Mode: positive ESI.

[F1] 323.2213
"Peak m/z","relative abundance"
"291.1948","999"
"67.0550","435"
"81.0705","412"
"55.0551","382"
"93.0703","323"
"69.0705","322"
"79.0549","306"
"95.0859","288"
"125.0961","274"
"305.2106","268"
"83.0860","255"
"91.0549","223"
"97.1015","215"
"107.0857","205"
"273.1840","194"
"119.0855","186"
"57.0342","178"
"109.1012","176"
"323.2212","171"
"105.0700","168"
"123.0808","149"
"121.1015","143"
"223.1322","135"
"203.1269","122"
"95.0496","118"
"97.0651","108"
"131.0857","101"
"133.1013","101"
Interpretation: The ion is C19H31O4+. Estimated probability 1.00. Energy setting: 27.5.
Peak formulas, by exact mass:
- 55.0551 C4H7+
- 57.0342 C3H5O+
- 67.0550 C5H7+
- 69.0705 C5H9+
- 79.0549 C6H7+
- 81.0705 C6H9+
- 83.0860 C6H11+
- 91.0549 C7H7+
- 93.0703 C7H9+
- 95.0496 C6H7O+
- 95.0859 C7H11+
- 97.0651 C6H9O+
- 97.1015 C7H13+
- 105.0700 C8H9+
- 107.0857 C8H11+
- 109.1012 C8H13+
- 119.0855 C9H11+
- 121.1015 C9H13+
- 123.0808 C8H11O+
- 125.0961 C8H13O+
- 131.0857 C10H11+
- 133.1013 C10H13+
- 203.1269 C10H19O4+
- 223.1322 C13H19O3+
- 291.1948 C18H27O3+ (loss of CH4O)
- 305.2106 C19H29O3+ (loss of H2O)
- 323.2212 C19H31O4+ (precursor)

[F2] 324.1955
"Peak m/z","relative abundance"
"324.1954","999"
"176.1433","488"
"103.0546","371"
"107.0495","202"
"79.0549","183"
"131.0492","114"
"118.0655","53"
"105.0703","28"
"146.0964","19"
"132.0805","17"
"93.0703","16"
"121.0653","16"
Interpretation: The ion is C21H26NO2+. Estimated probability 0.99. Energy setting: 27.5.
Peak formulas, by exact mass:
- 79.0549 C6H7+
- 103.0546 C8H7+
- 105.0703 C8H9+
- 107.0495 C7H7O+
- 118.0655 C8H8N+
- 131.0492 C9H7O+
- 176.1433 C12H18N+
- 324.1954 C21H26NO2+ (precursor)

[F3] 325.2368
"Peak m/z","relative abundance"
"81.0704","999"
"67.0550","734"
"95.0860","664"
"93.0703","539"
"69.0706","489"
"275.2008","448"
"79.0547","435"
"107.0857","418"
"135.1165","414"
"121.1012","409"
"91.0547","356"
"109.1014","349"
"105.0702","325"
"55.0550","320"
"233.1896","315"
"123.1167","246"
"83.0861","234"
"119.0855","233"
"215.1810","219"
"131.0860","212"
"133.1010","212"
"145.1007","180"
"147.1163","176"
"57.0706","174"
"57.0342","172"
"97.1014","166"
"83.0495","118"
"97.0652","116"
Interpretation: The ion is C19H33O4+. Estimated probability 1.00. Energy setting: 27.5.
Peak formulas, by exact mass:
- 55.0550 C4H7+
- 57.0342 C3H5O+
- 57.0706 C4H9+
- 67.0550 C5H7+
- 69.0706 C5H9+
- 79.0547 C6H7+
- 81.0704 C6H9+
- 83.0495 C5H7O+
- 83.0861 C6H11+
- 91.0547 C7H7+
- 93.0703 C7H9+
- 95.0860 C7H11+
- 97.0652 C6H9O+
- 97.1014 C7H13+
- 105.0702 C8H9+
- 107.0857 C8H11+
- 109.1014 C8H13+
- 119.0855 C9H11+
- 121.1012 C9H13+
- 123.1167 C9H15+
- 131.0860 C10H11+
- 133.1010 C10H13+
- 135.1165 C10H15+
- 145.1007 C11H13+
- 147.1163 C11H15+
- 233.1896 C16H25O+ (loss of C3H8O3)
- 275.2008 C18H27O2+ (loss of CH6O2)

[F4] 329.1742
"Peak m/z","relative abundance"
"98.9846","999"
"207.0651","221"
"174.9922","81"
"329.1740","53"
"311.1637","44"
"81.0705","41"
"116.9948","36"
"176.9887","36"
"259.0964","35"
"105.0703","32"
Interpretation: No confident match or formula. Energy setting: 27.5.

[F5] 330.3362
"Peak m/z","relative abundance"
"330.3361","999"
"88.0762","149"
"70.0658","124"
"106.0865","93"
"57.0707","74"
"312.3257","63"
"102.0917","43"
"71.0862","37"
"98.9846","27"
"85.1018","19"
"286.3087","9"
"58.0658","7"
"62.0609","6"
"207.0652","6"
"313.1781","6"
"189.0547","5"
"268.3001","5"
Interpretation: The ion is C20H44NO2+. Estimated probability 1.00. Energy setting: 27.5.
Peak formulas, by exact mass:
- 57.0707 C4H9+
- 71.0862 C5H11+
- 85.1018 C6H13+
- 312.3257 C20H42NO+ (loss of H2O)
- 330.3361 C20H44NO2+ (precursor)

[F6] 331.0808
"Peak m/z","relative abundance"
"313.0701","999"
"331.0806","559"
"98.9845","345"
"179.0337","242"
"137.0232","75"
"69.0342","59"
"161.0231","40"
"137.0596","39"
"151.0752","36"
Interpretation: The ion is C17H15O7+. Estimated probability 1.00. Energy setting: 27.5.
Peak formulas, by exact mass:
- 69.0342 C4H5O+
- 137.0232 C7H5O3+
- 161.0231 C9H5O3+
- 179.0337 C9H7O4+
- 313.0701 C17H13O6+ (loss of H2O)
- 331.0806 C17H15O7+ (precursor)

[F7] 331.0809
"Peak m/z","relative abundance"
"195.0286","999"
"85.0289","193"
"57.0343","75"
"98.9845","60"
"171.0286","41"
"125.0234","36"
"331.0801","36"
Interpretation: The ion is C17H15O7+. Estimated probability 1.00. Energy setting: 27.5.
Peak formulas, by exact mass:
- 57.0343 C3H5O+
- 85.0289 C4H5O2+
- 171.0286 C7H7O5+
- 195.0286 C9H7O5+
- 331.0801 C17H15O7+ (precursor)

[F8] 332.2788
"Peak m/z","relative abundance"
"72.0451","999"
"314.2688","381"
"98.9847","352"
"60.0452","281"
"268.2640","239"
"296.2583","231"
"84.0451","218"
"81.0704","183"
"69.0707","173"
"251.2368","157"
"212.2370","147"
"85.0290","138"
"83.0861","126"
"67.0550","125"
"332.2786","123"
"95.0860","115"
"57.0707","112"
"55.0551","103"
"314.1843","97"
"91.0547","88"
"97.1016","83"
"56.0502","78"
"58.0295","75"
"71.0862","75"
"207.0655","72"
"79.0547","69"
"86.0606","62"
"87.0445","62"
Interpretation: The ion is C18H38NO4+. Estimated probability 1.00. Energy setting: 27.5.
Peak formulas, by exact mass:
- 55.0551 C4H7+
- 56.0502 C3H6N+
- 57.0707 C4H9+
- 58.0295 C2H4NO+
- 60.0452 C2H6NO+
- 67.0550 C5H7+
- 69.0707 C5H9+
- 71.0862 C5H11+
- 72.0451 C3H6NO+
- 79.0547 C6H7+
- 81.0704 C6H9+
- 83.0861 C6H11+
- 84.0451 C4H6NO+
- 85.0290 C4H5O2+
- 86.0606 C4H8NO+
- 87.0445 C4H7O2+
- 91.0547 C7H7+
- 95.0860 C7H11+
- 97.1016 C7H13+
- 212.2370 C14H30N+
- 251.2368 C17H31O+ (loss of CH7NO3)
- 268.2640 C17H34NO+ (loss of CH2O2 + H2O)
- 296.2583 C18H34NO2+ (loss of 2 H2O)
- 314.2688 C18H36NO3+ (loss of H2O)
- 332.2786 C18H38NO4+ (precursor)

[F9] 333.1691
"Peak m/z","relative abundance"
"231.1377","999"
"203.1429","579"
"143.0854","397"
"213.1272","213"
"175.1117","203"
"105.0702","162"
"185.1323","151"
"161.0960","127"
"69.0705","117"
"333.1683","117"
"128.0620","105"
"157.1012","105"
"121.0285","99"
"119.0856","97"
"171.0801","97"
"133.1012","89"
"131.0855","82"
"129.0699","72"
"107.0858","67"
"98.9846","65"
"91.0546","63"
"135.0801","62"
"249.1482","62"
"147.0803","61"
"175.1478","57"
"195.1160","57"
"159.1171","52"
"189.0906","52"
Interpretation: Ion formula probably C19H25O5+. Estimated probability 0.88. Energy setting: 27.5.
Peak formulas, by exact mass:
- 69.0705 C5H9+
- 91.0546 C7H7+
- 105.0702 C8H9+
- 107.0858 C8H11+
- 119.0856 C9H11+
- 121.0285 C7H5O2+
- 128.0620 C10H8+•
- 129.0699 C10H9+
- 131.0855 C10H11+
- 133.1012 C10H13+
- 135.0801 C9H11O+
- 143.0854 C11H11+
- 147.0803 C10H11O+
- 157.1012 C12H13+
- 159.1171 C12H15+
- 161.0960 C11H13O+
- 171.0801 C12H11O+
- 175.1117 C12H15O+
- 175.1478 C13H19+
- 185.1323 C14H17+
- 189.0906 C12H13O2+
- 195.1160 C15H15+
- 203.1429 C14H19O+
- 213.1272 C15H17O+
- 231.1377 C15H19O2+
- 249.1482 C15H21O3+ (loss of C4H4O2)
- 333.1683 C19H25O5+ (precursor)

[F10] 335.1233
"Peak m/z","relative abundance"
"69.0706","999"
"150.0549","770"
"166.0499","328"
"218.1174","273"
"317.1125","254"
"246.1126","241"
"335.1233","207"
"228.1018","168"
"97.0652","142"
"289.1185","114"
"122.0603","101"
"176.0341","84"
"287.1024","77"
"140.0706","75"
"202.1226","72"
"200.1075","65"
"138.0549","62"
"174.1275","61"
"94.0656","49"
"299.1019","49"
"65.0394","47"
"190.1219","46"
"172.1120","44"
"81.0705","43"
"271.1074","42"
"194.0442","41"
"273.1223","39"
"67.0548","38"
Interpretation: The ion is C16H19N2O6+. Estimated probability 0.95. Energy setting: 27.5.
Peak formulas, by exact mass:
- 65.0394 C5H5+
- 69.0706 C5H9+
- 81.0705 C6H9+
- 94.0656 C6H8N+
- 97.0652 C6H9O+
- 122.0603 C7H8NO+
- 138.0549 C7H8NO2+
- 140.0706 C7H10NO2+
- 150.0549 C8H8NO2+
- 166.0499 C8H8NO3+
- 172.1120 C12H14N+
- 174.1275 C12H16N+
- 176.0341 C9H6NO3+
- 190.1219 C12H16NO+
- 194.0442 C9H8NO4+
- 200.1075 C13H14NO+
- 202.1226 C13H16NO+
- 218.1174 C13H16NO2+
- 228.1018 C14H14NO2+
- 246.1126 C14H16NO3+ (loss of C2H3NO3)
- 271.1074 C15H15N2O3+ (loss of CH2O2 + H2O)
- 287.1024 C15H15N2O4+ (loss of CH4O2)
- 289.1185 C15H17N2O4+ (loss of CH2O2)
- 299.1019 C16H15N2O4+ (loss of 2 H2O)
- 317.1125 C16H17N2O5+ (loss of H2O)
- 335.1233 C16H19N2O6+ (precursor)

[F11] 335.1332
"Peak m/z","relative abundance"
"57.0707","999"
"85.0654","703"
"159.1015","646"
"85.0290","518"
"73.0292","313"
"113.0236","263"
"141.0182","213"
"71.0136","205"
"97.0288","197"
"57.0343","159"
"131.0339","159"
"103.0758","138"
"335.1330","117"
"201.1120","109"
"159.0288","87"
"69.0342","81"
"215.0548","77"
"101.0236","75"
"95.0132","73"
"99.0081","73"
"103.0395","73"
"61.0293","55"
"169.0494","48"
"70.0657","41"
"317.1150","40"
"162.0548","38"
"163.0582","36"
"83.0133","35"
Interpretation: The ion is C14H23O9+. Estimated probability 0.98. Energy setting: 27.5.
Peak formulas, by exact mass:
- 57.0343 C3H5O+
- 57.0707 C4H9+
- 61.0293 C2H5O2+
- 69.0342 C4H5O+
- 71.0136 C3H3O2+
- 73.0292 C3H5O2+
- 85.0290 C4H5O2+
- 85.0654 C5H9O+
- 95.0132 C5H3O2+
- 97.0288 C5H5O2+
- 99.0081 C4H3O3+
- 101.0236 C4H5O3+
- 103.0395 C4H7O3+
- 103.0758 C5H11O2+
- 113.0236 C5H5O3+
- 131.0339 C5H7O4+
- 141.0182 C6H5O4+
- 159.0288 C6H7O5+
- 159.1015 C8H15O3+
- 169.0494 C8H9O4+
- 201.1120 C10H17O4+
- 215.0548 C9H11O6+
- 335.1330 C14H23O9+ (precursor)

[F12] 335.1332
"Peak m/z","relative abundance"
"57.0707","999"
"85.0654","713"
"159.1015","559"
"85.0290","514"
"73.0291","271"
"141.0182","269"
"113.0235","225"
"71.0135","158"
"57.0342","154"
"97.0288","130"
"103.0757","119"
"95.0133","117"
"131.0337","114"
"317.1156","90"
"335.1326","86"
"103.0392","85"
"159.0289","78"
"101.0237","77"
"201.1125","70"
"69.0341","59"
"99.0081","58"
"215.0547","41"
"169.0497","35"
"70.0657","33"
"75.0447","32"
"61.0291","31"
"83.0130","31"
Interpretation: The ion is C14H23O9+. Estimated probability 0.98. Energy setting: 27.5.
Peak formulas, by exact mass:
- 57.0342 C3H5O+
- 57.0707 C4H9+
- 69.0341 C4H5O+
- 71.0135 C3H3O2+
- 73.0291 C3H5O2+
- 85.0290 C4H5O2+
- 85.0654 C5H9O+
- 95.0133 C5H3O2+
- 97.0288 C5H5O2+
- 99.0081 C4H3O3+
- 101.0237 C4H5O3+
- 103.0392 C4H7O3+
- 103.0757 C5H11O2+
- 113.0235 C5H5O3+
- 131.0337 C5H7O4+
- 141.0182 C6H5O4+
- 159.0289 C6H7O5+
- 159.1015 C8H15O3+
- 201.1125 C10H17O4+
- 215.0547 C9H11O6+
- 335.1326 C14H23O9+ (precursor)

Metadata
Organism listed for the study: Cyperus rotundus
Mass spectrometer: Q Exactive
Data set: Reference metabolome of Cyperus rotundus, several tissues, redundant spectra removed
